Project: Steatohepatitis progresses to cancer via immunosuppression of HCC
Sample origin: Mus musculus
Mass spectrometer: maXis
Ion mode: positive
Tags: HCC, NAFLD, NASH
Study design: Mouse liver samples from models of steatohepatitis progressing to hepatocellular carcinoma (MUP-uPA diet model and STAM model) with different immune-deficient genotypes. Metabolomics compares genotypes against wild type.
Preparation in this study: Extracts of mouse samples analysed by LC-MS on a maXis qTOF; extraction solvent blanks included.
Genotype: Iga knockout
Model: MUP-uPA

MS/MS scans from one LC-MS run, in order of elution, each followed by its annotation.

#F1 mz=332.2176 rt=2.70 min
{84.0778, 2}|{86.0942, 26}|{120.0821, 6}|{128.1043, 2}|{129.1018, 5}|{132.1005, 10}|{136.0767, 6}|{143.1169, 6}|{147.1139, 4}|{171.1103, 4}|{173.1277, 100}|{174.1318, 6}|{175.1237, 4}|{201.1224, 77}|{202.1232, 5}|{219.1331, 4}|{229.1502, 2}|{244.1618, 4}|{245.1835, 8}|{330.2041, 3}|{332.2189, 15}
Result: Ion C15H30N3O5+, likely [M+H]+ of C15H29N3O5; structure open. Likely class: Carboxylic acids and derivatives. (p = 0.98).
Structure candidates for C15H29N3O5 [M+H]+, most likely first: 23% Ser-Leu-Leu, CC(C)CC(NC(=O)C(CC(C)C)NC(=O)C(N)CO)C(=O)O; 9% Ser-Leu-Ile, CCC(C)C(NC(=O)C(CC(C)C)NC(=O)C(N)CO)C(=O)O; 7% Ser-Ile-Leu, CCC(C)C(NC(=O)C(N)CO)C(=O)NC(CC(C)C)C(=O)O; 5% Ser-Ile-Ile, CCC(C)C(NC(=O)C(NC(=O)C(N)CO)C(C)CC)C(=O)O; 56% other
Annotated peaks: 332.2189 precursor; 245.1835 C12H25N2O3+ (C3H5NO2 lost); 201.1224 C9H17N2O3+ (C6H13NO2 lost); 173.1277 C8H17N2O2+ (C7H13NO3 lost); 143.1169 C7H15N2O+ (C8H15NO4 lost); 132.1005 C6H14NO2+; 129.1018 C6H13N2O+

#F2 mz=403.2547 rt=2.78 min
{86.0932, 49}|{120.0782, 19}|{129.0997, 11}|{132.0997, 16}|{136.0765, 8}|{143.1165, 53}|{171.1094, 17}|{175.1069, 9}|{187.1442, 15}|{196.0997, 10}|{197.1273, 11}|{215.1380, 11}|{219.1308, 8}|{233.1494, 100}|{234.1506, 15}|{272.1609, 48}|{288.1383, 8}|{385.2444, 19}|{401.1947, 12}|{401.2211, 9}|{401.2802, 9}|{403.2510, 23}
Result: Ion C18H35N4O6+, likely [M+H]+ of C18H34N4O6; structure open. (p = 0.97).
Annotated peaks: 403.2510 precursor; 385.2444 C18H33N4O5+ (H2O lost); 233.1494 C10H21N2O4+ (C8H14N2O2 lost); 215.1380 C10H19N2O3+ (C8H16N2O3 lost); 197.1273 C10H17N2O2+; 187.1442 C9H19N2O2+; 175.1069 C7H15N2O3+; 143.1165 C7H15N2O+

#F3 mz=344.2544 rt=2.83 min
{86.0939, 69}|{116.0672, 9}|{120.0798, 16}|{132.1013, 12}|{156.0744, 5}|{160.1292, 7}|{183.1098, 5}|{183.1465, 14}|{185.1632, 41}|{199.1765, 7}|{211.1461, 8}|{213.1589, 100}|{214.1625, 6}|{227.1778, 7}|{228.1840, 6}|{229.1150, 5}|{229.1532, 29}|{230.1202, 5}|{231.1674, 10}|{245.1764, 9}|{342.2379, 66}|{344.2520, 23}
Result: Ion C17H34N3O4+, likely [M+H]+ of C17H33N3O4; structure open. (p = 0.96).
Annotated peaks: 344.2520 precursor; 229.1532 C11H21N2O3+ (C6H13NO lost); 213.1589 C11H21N2O2+ (C6H13NO2 lost); 211.1461 C16H19+ (CH15N3O4 lost); 185.1632 C10H21N2O+ (C7H13NO3 lost); 132.1013 C6H14NO2+; 120.0798 C8H10N+

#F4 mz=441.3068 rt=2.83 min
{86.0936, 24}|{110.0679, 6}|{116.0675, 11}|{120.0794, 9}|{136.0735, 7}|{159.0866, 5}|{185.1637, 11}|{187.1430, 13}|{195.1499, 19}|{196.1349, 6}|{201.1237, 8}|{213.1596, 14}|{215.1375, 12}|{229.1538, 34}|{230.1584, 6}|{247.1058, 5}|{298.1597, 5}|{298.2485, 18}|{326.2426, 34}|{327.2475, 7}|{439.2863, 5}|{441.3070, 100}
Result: Ion C22H41N4O5+, likely [M+H]+ of C22H40N4O5; structure open. (p = 0.91).
Annotated peaks: 441.3070 precursor; 326.2426 C17H32N3O3+ (C5H9NO2 lost); 229.1538 C11H21N2O3+; 215.1375 C10H19N2O3+; 213.1596 C11H21N2O2+; 187.1430 C9H19N2O2+; 185.1637 C10H21N2O+; 159.0866 C5H11N4O2+; 136.0735 C6H8N4+•; 120.0794 C8H10N+

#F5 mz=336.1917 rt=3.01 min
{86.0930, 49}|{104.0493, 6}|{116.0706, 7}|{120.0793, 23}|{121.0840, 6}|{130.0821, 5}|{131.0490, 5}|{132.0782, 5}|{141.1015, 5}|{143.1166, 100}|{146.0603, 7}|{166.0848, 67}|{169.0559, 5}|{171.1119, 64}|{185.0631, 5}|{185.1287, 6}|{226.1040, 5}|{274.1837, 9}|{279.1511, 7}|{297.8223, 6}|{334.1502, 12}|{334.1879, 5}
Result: Ion C17H26N3O4+, likely [M+H]+ of C17H25N3O4; structure open. (p = 0.94).
Structure candidates for C17H25N3O4 [M+H]+, most likely first: 30% Gly-Leu-Phe, CC(C)CC(NC(=O)CN)C(=O)NC(Cc1ccccc1)C(=O)O; 7% Gly-Ile-Phe, CCC(C)C(NC(=O)CN)C(=O)NC(Cc1ccccc1)C(=O)O; 63% other
Annotated peaks: 171.1119 C8H15N2O2+ (C9H11NO2 lost); 166.0848 C9H12NO2+ (C8H14N2O2 lost); 146.0603 C9H8NO+ (C8H18N2O3 lost); 143.1166 C7H15N2O+ (C10H11NO3 lost); 141.1015 C7H13N2O+ (C10H13NO3 lost); 131.0490 C9H7O+; 120.0793 C8H10N+; 116.0706 C5H10NO2+; 104.0493 C7H6N+

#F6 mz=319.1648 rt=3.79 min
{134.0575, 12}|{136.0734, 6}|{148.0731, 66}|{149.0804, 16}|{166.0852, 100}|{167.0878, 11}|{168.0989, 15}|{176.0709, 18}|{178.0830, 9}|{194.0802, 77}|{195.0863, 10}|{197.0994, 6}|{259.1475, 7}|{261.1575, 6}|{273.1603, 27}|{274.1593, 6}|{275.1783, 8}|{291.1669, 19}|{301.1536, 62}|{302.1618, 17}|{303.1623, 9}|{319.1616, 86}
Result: Ion C17H23N2O4+, likely [M+H]+ of C17H22N2O4; structure open. (p = 0.92).
Annotated peaks: 319.1616 precursor; 302.1618 C17H22N2O3+•; 301.1536 C17H21N2O3+ (H2O lost); 261.1575 C15H21N2O2+ (C2H2O2 lost); 194.0802 C10H12NO3+ (C7H11NO lost); 166.0852 C9H12NO2+ (C8H11NO2 lost); 149.0804 C6H13O4+ (C11H10N2 lost)

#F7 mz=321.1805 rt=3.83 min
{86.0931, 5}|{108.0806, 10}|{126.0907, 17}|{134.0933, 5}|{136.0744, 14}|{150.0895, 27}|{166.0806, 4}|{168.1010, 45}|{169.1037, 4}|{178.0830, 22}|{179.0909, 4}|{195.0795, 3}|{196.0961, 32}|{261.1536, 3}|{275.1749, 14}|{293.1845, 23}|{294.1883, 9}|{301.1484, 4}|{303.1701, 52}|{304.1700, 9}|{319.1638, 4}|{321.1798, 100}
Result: Ion C17H25N2O4+, likely [M+H]+ of C17H24N2O4; structure open. (p = 0.88).
Annotated peaks: 321.1798 precursor; 303.1701 C17H23N2O3+ (H2O lost); 293.1845 C16H25N2O3+ (CO lost); 275.1749 C16H23N2O2+ (CH2O2 lost); 196.0961 C10H14NO3+ (C7H11NO lost); 195.0795 C14H11O+ (C3H14N2O3 lost); 168.1010 C9H14NO2+ (C8H11NO2 lost); 136.0744 C8H10NO+ (C9H15NO3 lost); 126.0907 C7H12NO+ (C10H13NO3 lost); 108.0806 C7H10N+

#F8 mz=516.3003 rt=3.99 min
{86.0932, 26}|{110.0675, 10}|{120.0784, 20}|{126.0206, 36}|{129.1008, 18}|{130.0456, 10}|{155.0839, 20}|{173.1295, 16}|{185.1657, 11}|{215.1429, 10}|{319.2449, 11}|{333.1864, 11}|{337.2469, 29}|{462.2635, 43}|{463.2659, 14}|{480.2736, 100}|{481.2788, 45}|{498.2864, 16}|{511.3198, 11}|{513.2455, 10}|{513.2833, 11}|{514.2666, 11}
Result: Ion formula C26H46NO7S+; adduct and structure open. Likely class: Steroids and steroid derivatives. (p = 0.96).
Structure candidates for C26H45NO7S [M+H]+, most likely first: 7% taurohyocholic acid, CC(CCC(=O)NCCS(=O)(=O)O)C1CCC2C3C(O)C(O)C4CC(O)CCC4(C)C3CCC12C; 3% CC(CCC(=O)NCCS(=O)(=O)O)C1CCC2C3(O)CCC4CC(O)CCC4(C)C3CC(O)C12C; 90% other
Annotated peaks: 498.2864 C26H44NO6S+ (H2O lost); 480.2736 C26H42NO5S+ (2 H2O lost); 462.2635 C26H40NO4S+ (3 H2O lost); 215.1429 C15H19O+; 155.0839 C12H11+; 126.0206 C2H8NO3S+

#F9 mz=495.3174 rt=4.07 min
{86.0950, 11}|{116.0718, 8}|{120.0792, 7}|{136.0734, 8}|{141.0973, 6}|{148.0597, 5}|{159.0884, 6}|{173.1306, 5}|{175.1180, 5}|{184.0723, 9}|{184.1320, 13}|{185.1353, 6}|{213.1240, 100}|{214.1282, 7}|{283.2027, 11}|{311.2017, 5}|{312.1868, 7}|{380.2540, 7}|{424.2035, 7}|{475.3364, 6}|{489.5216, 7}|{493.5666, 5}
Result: No annotation.

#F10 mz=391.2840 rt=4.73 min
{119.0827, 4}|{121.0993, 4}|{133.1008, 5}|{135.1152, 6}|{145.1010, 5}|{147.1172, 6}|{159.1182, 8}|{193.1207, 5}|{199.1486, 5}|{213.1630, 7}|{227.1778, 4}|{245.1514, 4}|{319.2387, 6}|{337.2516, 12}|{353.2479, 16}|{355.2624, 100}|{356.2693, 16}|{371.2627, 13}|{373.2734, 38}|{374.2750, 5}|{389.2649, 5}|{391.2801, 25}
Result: Ion formula C24H39O4+; adduct and structure open. (p = 1.00).
Annotated peaks: 391.2801 precursor; 373.2734 C24H37O3+ (H2O lost); 356.2693 C24H36O2+•; 355.2624 C24H35O2+ (2 H2O lost); 337.2516 C24H33O+ (3 H2O lost); 319.2387 C24H31+ (H8O4 lost); 245.1514 C16H21O2+ (C8H18O2 lost); 227.1778 C17H23+ (C7H16O4 lost); 213.1630 C16H21+ (C8H18O4 lost); 193.1207 C12H17O2+ (C12H22O2 lost); 145.1010 C11H13+; 135.1152 C10H15+; 133.1008 C10H13+

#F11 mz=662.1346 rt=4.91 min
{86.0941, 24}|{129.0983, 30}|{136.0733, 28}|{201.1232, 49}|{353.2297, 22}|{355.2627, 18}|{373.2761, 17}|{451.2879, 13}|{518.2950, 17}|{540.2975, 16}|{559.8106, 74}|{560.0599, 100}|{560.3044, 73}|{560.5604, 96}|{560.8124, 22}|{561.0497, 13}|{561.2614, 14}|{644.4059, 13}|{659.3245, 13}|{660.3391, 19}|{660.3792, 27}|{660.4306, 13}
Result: Unassigned.

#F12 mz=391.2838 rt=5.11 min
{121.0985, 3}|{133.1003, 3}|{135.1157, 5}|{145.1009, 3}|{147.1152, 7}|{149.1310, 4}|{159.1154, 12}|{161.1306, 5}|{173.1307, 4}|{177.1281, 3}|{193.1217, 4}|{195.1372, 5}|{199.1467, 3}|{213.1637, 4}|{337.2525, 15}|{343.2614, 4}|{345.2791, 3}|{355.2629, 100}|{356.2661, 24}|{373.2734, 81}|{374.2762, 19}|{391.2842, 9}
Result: Ion formula C24H39O4+; adduct and structure open. Likely class: Steroids and steroid derivatives. (p = 1.00).
Annotated peaks: 391.2842 precursor; 373.2734 C24H37O3+ (H2O lost); 355.2629 C24H35O2+ (2 H2O lost); 343.2614 C23H35O2+ (CH4O2 lost); 337.2525 C24H33O+ (3 H2O lost); 195.1372 C12H19O2+ (C12H20O2 lost); 173.1307 C13H17+; 159.1154 C12H15+; 147.1152 C11H15+; 135.1157 C10H15+

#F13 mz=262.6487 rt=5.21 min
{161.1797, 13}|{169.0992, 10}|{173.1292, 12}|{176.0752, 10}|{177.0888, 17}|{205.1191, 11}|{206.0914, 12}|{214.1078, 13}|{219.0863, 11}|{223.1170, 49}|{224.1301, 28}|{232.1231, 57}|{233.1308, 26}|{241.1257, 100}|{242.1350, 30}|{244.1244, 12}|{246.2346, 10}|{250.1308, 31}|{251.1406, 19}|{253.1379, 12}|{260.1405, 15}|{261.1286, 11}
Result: Unassigned.

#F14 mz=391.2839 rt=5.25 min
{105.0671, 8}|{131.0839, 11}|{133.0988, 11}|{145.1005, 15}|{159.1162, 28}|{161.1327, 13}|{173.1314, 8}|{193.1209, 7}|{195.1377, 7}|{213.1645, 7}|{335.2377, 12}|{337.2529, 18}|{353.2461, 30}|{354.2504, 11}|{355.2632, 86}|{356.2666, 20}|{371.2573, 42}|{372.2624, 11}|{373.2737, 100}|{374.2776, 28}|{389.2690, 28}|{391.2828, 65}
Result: Ion formula C24H39O4+; adduct and structure open. Likely class: Steroids and steroid derivatives. (p = 1.00).
Annotated peaks: 391.2828 precursor; 373.2737 C24H37O3+ (H2O lost); 355.2632 C24H35O2+ (2 H2O lost); 195.1377 C12H19O2+ (C12H20O2 lost); 193.1209 C12H17O2+ (C12H22O2 lost); 173.1314 C13H17+; 159.1162 C12H15+; 145.1005 C11H13+; 131.0839 C10H11+

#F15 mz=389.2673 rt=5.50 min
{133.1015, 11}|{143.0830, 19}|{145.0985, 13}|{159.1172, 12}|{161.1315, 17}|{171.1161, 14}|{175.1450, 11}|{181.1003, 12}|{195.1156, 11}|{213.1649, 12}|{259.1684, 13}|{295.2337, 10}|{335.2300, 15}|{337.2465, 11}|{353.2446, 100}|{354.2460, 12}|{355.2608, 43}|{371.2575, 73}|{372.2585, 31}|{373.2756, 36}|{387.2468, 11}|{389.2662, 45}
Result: Ion formula C24H37O4+; adduct and structure open. Likely class: Steroids and steroid derivatives. (p = 1.00).
Structure candidates, most likely first: 8% 3,12-Diketocholanic acid, CC(CCC(=O)O)C1CCC2C3CCC4CC(=O)CCC4(C)C3CC(=O)C12C as [M+H]+; 4% 7-Ketodeoxycholic acid, CC(CCC(=O)O)C1CCC2C3C(=O)CC4CC(O)CCC4(C)C3CC(O)C12C as [M+H-H2O]+; 4% 7alpha-hydroxy-3-oxochol-4-en-24-oate, CC(CCC(=O)O)C1CCC2C3C(O)CC4=CC(=O)CCC4(C)C3CCC12C as [M+H]+; 84% other
Annotated peaks: 389.2662 precursor; 371.2575 C24H35O3+ (H2O lost); 353.2446 C24H33O2+ (2 H2O lost); 259.1684 C17H23O2+ (C7H14O2 lost); 195.1156 C15H15+ (C9H22O4 lost); 181.1003 C14H13+; 171.1161 C13H15+; 161.1315 C12H17+; 133.1015 C10H13+

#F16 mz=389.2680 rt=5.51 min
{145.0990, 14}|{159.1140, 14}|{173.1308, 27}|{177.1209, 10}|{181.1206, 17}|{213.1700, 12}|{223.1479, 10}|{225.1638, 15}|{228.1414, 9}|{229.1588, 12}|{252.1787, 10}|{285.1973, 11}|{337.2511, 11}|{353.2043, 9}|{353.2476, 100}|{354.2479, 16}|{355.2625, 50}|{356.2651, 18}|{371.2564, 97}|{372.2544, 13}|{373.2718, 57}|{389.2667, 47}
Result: Ion formula C24H37O4+; adduct and structure open. Likely class: Steroids and steroid derivatives. (p = 0.98).
Structure candidates, most likely first: 13% 3,12-Diketocholanic acid, CC(CCC(=O)O)C1CCC2C3CCC4CC(=O)CCC4(C)C3CC(=O)C12C as [M+H]+; 9% 3,11-Dioxo-5beta-cholan-24-oic Acid, CC(CCC(=O)O)C1CCC2C3CCC4CC(=O)CCC4(C)C3C(=O)CC12C as [M+H]+; 4% 3beta,7alpha,12alpha-Trihydroxychol-5-en-24-oic Acid, CC(CCC(=O)O)C1CCC2C3C(O)C=C4CC(O)CCC4(C)C3CC(O)C12C as [M+H-H2O]+; 74% other
Annotated peaks: 389.2667 precursor; 371.2564 C24H35O3+ (H2O lost); 353.2476 C24H33O2+ (2 H2O lost); 229.1588 C16H21O+ (C8H16O3 lost); 225.1638 C17H21+ (C7H16O4 lost); 181.1206 C11H17O2+; 173.1308 C13H17+

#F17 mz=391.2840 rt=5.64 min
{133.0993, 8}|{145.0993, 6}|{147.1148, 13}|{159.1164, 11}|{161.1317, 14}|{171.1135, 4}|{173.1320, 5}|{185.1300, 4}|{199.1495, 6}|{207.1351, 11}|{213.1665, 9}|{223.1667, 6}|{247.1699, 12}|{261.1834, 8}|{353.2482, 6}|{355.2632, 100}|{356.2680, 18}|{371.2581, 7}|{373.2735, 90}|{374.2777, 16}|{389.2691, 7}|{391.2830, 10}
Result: Ion formula C24H39O4+; adduct and structure open. Likely class: Steroids and steroid derivatives. (p = 1.00).
Annotated peaks: 391.2830 precursor; 373.2735 C24H37O3+ (H2O lost); 355.2632 C24H35O2+ (2 H2O lost); 261.1834 C17H25O2+ (C7H14O2 lost); 173.1320 C13H17+; 161.1317 C12H17+; 159.1164 C12H15+

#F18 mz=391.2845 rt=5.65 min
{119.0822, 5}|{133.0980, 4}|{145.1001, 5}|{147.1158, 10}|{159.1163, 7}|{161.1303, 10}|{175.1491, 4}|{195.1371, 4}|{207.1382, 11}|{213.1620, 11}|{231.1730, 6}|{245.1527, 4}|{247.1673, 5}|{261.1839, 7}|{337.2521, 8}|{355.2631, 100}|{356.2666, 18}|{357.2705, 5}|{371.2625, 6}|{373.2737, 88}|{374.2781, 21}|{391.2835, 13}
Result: Ion formula C24H39O4+; adduct and structure open. (p = 1.00).
Annotated peaks: 391.2835 precursor; 373.2737 C24H37O3+ (H2O lost); 355.2631 C24H35O2+ (2 H2O lost); 337.2521 C24H33O+ (3 H2O lost); 261.1839 C17H25O2+ (C7H14O2 lost); 247.1673 C16H23O2+ (C8H16O2 lost); 245.1527 C16H21O2+ (C8H18O2 lost); 231.1730 C16H23O+ (C8H16O3 lost); 213.1620 C16H21+ (C8H18O4 lost); 195.1371 C12H19O2+ (C12H20O2 lost); 159.1163 C12H15+; 147.1158 C11H15+; 145.1001 C11H13+

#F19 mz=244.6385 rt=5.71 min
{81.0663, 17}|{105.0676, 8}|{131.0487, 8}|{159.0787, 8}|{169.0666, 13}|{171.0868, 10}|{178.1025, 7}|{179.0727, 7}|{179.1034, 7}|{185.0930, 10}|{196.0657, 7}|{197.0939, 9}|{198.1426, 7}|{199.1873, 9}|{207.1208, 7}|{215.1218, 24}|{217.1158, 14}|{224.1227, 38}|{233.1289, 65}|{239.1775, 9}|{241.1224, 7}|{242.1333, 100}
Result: No annotation.

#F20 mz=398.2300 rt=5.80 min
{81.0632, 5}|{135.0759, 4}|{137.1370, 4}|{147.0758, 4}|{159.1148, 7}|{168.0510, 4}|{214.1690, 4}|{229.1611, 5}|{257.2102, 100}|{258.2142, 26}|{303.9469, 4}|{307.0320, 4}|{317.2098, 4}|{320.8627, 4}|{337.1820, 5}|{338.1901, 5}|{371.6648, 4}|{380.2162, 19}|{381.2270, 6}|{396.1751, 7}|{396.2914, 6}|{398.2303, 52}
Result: Lipid: LPE 12:0 (C17H36NO7P, [M+H]+). Branching and the place of the chain on the backbone are not determined.
Annotated peaks: 398.2303 precursor; 380.2162 C17H35NO6P+ (H2O lost); 257.2102 C15H29O3+ (C2H8NO4P lost)

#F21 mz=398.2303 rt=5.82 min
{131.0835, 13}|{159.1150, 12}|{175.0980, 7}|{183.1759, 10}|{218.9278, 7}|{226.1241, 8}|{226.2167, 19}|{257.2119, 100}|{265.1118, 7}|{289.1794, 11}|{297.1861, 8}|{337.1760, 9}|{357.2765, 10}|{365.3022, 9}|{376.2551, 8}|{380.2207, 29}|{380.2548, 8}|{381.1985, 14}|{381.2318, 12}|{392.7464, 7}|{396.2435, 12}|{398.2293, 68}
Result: [M+H]+ of LPE 12:0, C17H36NO7P (rule-based lipid annotation).
Annotated peaks: 398.2293 precursor; 337.1760 C15H30O6P+ (C2H7NO lost); 226.2167 C14H28NO+ (C3H9O6P lost)

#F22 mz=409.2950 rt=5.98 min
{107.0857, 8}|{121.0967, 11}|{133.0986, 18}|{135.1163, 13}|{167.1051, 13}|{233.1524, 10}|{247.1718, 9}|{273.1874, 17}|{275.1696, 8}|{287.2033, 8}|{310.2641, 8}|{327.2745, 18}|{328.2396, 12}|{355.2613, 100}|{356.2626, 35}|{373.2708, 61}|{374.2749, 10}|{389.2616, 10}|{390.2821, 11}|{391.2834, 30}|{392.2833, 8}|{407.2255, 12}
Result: Ion formula C24H41O5+; adduct and structure open. (p = 1.00).
Annotated peaks: 391.2834 C24H39O4+ (H2O lost); 373.2708 C24H37O3+ (2 H2O lost); 355.2613 C24H35O2+ (3 H2O lost); 328.2396 C22H32O2+•; 233.1524 C15H21O2+ (C9H20O3 lost); 167.1051 C10H15O2+; 135.1163 C10H15+; 107.0857 C8H11+

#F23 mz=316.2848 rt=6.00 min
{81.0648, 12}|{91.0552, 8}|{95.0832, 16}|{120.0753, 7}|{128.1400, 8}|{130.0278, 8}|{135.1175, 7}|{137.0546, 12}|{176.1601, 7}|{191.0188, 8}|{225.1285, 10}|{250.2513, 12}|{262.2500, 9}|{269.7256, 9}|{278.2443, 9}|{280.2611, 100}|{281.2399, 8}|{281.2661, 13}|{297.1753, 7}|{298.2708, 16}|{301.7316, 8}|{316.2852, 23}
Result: Ion formula C18H38NO3+; adduct and structure open. (p = 0.95).
Annotated peaks: 316.2852 precursor; 280.2611 C18H34NO+ (2 H2O lost); 250.2513 C17H32N+ (CH6O3 lost)

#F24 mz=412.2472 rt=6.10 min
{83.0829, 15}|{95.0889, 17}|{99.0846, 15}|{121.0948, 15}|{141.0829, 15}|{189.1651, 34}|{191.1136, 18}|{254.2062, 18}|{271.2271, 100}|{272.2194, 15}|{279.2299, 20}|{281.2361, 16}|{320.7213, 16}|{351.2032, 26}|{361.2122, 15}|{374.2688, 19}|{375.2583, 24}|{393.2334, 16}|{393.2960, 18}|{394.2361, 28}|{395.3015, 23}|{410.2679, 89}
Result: Level 3: LPE 13:0 | C18H38NO7P | [M+H]+. Branching and the place of the chain on the backbone are not determined.
Annotated peaks: 272.2194 C15H30NO3+ (C3H9O4P lost)

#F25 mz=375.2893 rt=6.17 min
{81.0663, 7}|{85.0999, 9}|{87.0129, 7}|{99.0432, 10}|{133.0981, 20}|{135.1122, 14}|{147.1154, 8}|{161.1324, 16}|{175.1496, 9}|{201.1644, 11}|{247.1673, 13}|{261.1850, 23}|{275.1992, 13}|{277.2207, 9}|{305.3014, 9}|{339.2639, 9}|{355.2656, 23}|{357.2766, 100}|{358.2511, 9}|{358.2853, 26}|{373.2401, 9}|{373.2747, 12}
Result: Ion formula C24H39O3+; adduct and structure open. Likely class: Steroids and steroid derivatives. (p = 1.00).
Annotated peaks: 358.2853 C24H38O2+•; 357.2766 C24H37O2+ (H2O lost); 275.1992 C18H27O2+ (C6H12O lost); 261.1850 C17H25O2+ (C7H14O lost); 247.1673 C16H23O2+ (C8H16O lost); 161.1324 C12H17+; 147.1154 C11H15+; 99.0432 C5H7O2+; 85.0999 C6H13+
